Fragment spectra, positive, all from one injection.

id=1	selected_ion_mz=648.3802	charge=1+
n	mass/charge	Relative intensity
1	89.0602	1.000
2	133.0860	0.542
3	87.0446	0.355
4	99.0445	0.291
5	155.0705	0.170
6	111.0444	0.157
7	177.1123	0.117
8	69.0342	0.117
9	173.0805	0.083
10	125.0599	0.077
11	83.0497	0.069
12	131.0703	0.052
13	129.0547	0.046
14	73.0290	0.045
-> Ion C28H58NO15+, likely [M+NH4]+ of C28H54O15; structure open. (p = 0.96). It comes off at 2.8 min.
Structure candidates for C28H54O15 [M+NH4]+, most likely first: OCCOCCOCCOCCOCCOCCOC1COC2C(OCCOCCOCCOCCOCCO)COC12 (in silico) 14%; none of these 86%
Fragment ions: 69.0342 C4H5O+; 73.0290 C3H5O2+; 83.0497 C5H7O+; 87.0446 C4H7O2+; 89.0602 C4H9O2+; 99.0445 C5H7O2+; 111.0444 C6H7O2+; 125.0599 C7H9O2+; 129.0547 C6H9O3+; 131.0703 C6H11O3+; 133.0860 C6H13O3+; 155.0705 C8H11O3+; 173.0805 C8H13O4+; 177.1123 C8H17O4+

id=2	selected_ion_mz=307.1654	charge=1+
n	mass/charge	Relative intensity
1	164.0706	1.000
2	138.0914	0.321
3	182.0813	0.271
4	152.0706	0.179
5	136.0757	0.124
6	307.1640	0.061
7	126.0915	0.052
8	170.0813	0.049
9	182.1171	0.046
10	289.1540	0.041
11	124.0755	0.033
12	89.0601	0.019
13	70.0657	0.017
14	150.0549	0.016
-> Composition C16H23N2O4+; not identified further. (p = 0.99). It comes off at 2.8 min.
Fragment ions: 126.0915 C7H12NO+ (loss of C9H11NO3); 136.0757 C8H10NO+ (loss of C8H13NO3); 138.0914 C8H12NO+ (loss of C8H11NO3); 152.0706 C8H10NO2+ (loss of C8H13NO2); 164.0706 C9H10NO2+ (loss of C7H13NO2); 170.0813 C8H12NO3+ (loss of C8H11NO); 182.0813 C9H12NO3+ (loss of C7H11NO); 182.1171 C10H16NO2+ (loss of C6H7NO2); 289.1540 C16H21N2O3+ (loss of H2O); 307.1640 C16H23N2O4+ precursor

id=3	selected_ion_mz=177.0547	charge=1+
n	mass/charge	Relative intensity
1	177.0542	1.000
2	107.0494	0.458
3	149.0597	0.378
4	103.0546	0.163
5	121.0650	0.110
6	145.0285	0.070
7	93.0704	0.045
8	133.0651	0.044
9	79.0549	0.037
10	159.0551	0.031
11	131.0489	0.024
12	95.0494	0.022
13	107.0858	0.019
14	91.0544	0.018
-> Composition C10H9O3+; not identified further. (p = 1.00). It comes off at 2.8 min.
Fragment ions: 79.0549 C6H7+ (loss of C4H2O3); 93.0704 C7H9+ (loss of C3O3); 95.0494 C6H7O+ (loss of C4H2O2); 103.0546 C8H7+ (loss of C2H2O3); 107.0494 C7H7O+ (loss of C3H2O2); 121.0650 C8H9O+ (loss of C2O2); 131.0489 C9H7O+ (loss of CH2O2); 133.0651 C9H9O+ (loss of CO2); 145.0285 C9H5O2+ (loss of CH4O); 149.0597 C9H9O2+ (loss of CO); 177.0542 C10H9O3+ precursor

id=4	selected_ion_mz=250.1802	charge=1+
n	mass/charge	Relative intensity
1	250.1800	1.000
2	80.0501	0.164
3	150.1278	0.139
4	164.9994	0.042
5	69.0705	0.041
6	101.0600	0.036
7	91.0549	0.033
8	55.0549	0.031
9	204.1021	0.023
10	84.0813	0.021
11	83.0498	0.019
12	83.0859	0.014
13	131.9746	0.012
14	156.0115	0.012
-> Composition C15H24NO2+; not identified further. (p = 0.90). It comes off at 2.8 min.
Fragment ions: 55.0549 C4H7+ (loss of C11H17NO2); 69.0705 C5H9+ (loss of C10H15NO2); 80.0501 C5H6N+ (loss of C10H18O2); 83.0498 C5H7O+ (loss of C10H17NO); 83.0859 C6H11+ (loss of C9H13NO2); 84.0813 C5H10N+ (loss of C10H14O2); 91.0549 C7H7+ (loss of C8H17NO2); 101.0600 C5H9O2+ (loss of C10H15N); 150.1278 C10H16N+ (loss of C5H8O2); 250.1800 C15H24NO2+ precursor

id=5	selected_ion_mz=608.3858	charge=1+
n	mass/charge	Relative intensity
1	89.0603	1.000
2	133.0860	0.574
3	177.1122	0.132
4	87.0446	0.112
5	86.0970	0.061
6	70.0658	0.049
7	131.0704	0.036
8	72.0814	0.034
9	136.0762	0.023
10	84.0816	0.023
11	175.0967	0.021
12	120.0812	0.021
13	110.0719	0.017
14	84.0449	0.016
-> Composition C26H58NO14+; not identified further. (p = 0.99). It comes off at 2.8 min.
Fragment ions: 87.0446 C4H7O2+; 89.0603 C4H9O2+; 133.0860 C6H13O3+; 177.1122 C8H17O4+

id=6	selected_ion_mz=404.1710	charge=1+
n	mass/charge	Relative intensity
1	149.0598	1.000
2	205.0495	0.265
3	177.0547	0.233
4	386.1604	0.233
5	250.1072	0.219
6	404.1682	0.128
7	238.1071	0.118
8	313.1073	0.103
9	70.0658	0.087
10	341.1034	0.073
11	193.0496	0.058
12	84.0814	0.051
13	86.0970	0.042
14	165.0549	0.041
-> Composition C21H26NO7+; not identified further. (p = 0.99). It comes off at 2.8 min.
Fragment ions: 70.0658 C4H8N+; 84.0814 C5H10N+; 86.0970 C5H12N+; 149.0598 C9H9O2+; 165.0549 C9H9O3+; 177.0547 C10H9O3+; 193.0496 C10H9O4+; 205.0495 C11H9O4+ (loss of C10H17NO3); 238.1071 C12H16NO4+ (loss of C9H10O3); 250.1072 C13H16NO4+ (loss of C8H10O3); 313.1073 C18H17O5+ (loss of C3H9NO2); 341.1034 C19H17O6+ (loss of C2H9NO); 386.1604 C21H24NO6+ (loss of H2O); 404.1682 C21H26NO7+ precursor

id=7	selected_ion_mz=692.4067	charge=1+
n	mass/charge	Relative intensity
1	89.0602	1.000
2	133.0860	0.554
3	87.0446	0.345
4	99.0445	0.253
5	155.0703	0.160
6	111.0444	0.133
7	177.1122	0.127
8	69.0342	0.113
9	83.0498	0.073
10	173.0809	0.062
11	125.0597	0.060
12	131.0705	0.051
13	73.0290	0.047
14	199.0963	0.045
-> Ion C30H62NO16+, likely [M+NH4]+ of C30H58O16; structure open. (p = 0.97). It comes off at 2.8 min.
Fragment ions: 69.0342 C4H5O+; 73.0290 C3H5O2+; 83.0498 C5H7O+; 87.0446 C4H7O2+; 89.0602 C4H9O2+; 99.0445 C5H7O2+; 111.0444 C6H7O2+; 125.0597 C7H9O2+; 131.0705 C6H11O3+; 133.0860 C6H13O3+; 155.0703 C8H11O3+; 173.0809 C8H13O4+; 177.1122 C8H17O4+; 199.0963 C10H15O4+

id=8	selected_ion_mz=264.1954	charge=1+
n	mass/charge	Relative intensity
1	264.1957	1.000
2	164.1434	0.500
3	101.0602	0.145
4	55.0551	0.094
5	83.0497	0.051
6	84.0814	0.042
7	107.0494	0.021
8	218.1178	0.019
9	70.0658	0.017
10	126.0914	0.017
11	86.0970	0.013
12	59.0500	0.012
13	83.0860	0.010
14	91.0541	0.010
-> Best ion formula, uncertain: C16H26NO2+. (p = 0.74). It comes off at 2.9 min.
Fragment ions: 55.0551 C4H7+; 83.0497 C5H7O+ (loss of C11H19NO); 84.0814 C5H10N+ (loss of C11H16O2); 101.0602 C5H9O2+ (loss of C11H17N); 107.0494 C7H7O+ (loss of C9H19NO); 164.1434 C11H18N+ (loss of C5H8O2); 264.1957 C16H26NO2+ precursor

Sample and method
Sample origin: Homo sapiens
Acquired on: Q Exactive
Study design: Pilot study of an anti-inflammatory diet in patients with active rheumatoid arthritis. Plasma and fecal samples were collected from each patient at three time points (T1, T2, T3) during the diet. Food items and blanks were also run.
Extract: methanol-water (1:1)
Method: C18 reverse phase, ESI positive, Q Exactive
Time: visit T2
Clinical group: rheumatoid arthritis
Material: feces
Treatment: anti-inflammatory diet
Data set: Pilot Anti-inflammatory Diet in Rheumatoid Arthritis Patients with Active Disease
Keywords: rheumatoid arthritis, diet
